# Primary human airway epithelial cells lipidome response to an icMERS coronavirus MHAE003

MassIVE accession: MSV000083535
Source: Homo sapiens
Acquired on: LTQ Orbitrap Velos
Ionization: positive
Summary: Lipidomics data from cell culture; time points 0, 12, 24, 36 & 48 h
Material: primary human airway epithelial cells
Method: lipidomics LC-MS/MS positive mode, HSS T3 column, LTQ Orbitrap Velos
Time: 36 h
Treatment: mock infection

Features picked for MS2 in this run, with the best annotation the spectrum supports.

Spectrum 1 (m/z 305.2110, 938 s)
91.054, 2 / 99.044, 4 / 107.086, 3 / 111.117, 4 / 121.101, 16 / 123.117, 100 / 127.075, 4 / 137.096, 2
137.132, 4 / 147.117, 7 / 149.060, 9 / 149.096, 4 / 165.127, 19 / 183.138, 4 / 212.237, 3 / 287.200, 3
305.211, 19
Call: Composition C19H29O3+; not identified further. Confidence 0.98.
Peak formulas, by exact mass: m/z 305.211 precursor; m/z 165.127 C11H17O+ (C8H12O2 lost); m/z 149.096 C10H13O+ (C9H16O2 lost); m/z 149.060 C9H9O2+ (C10H20O lost); m/z 147.117 C11H15+ (C8H14O3 lost); m/z 137.132 C10H17+ (C9H12O3 lost); m/z 127.075 C7H11O2+ (C12H18O lost); m/z 123.117 C9H15+ (C10H14O3 lost); m/z 121.101 C9H13+ (C10H16O3 lost); m/z 99.044 C5H7O2+

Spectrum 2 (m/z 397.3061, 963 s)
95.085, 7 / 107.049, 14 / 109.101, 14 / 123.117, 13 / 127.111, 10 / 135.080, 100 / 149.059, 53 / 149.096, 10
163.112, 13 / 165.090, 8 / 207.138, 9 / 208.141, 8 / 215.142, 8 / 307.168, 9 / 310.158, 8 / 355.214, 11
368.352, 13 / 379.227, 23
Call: Composition C22H41N2O4+; not identified further. Another ion of the same compound would help confirm this. Confidence 0.92.
Peak formulas, by exact mass: m/z 215.142 C15H19O+ (C7H22N2O3 lost); m/z 207.138 C13H19O2+ (C9H22N2O2 lost); m/z 165.090 C10H13O2+; m/z 163.112 C11H15O+; m/z 149.096 C10H13O+; m/z 149.059 C9H9O2+; m/z 135.080 C9H11O+; m/z 127.111 C8H15O+; m/z 123.117 C9H15+; m/z 109.101 C8H13+; m/z 107.049 C7H7O+; m/z 95.085 C7H11+

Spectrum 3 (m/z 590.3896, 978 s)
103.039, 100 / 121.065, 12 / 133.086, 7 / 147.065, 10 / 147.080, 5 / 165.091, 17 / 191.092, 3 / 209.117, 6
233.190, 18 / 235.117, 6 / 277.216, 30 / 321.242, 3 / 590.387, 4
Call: Likely formula C30H52O10 ([M+NH4]+, ion C30H56NO10+). Class: Benzene and substituted derivatives. Confidence 0.98.
Peak formulas, by exact mass: m/z 590.387 precursor; m/z 277.216 C18H29O2+; m/z 235.117 C10H19O6+; m/z 233.190 C16H25O+; m/z 209.117 C12H17O3+; m/z 165.091 C10H13O2+; m/z 147.080 C10H11O+; m/z 147.065 C6H11O4+; m/z 133.086 C6H13O3+; m/z 121.065 C8H9O+; m/z 103.039 C4H7O3+
Candidates for C30H52O10 [M+NH4]+, with the chance of each: 20% CC(C)(C)CC(C)(C)c1ccc(OCCOCCOCCOCCOCCOCCOCCOCC(=O)O)cc1 (in silico); 8% CCCCCCCCc1ccc(OCCOCCOCCOCCOCCOCCOCCOCC(=O)O)cc1; 72% other
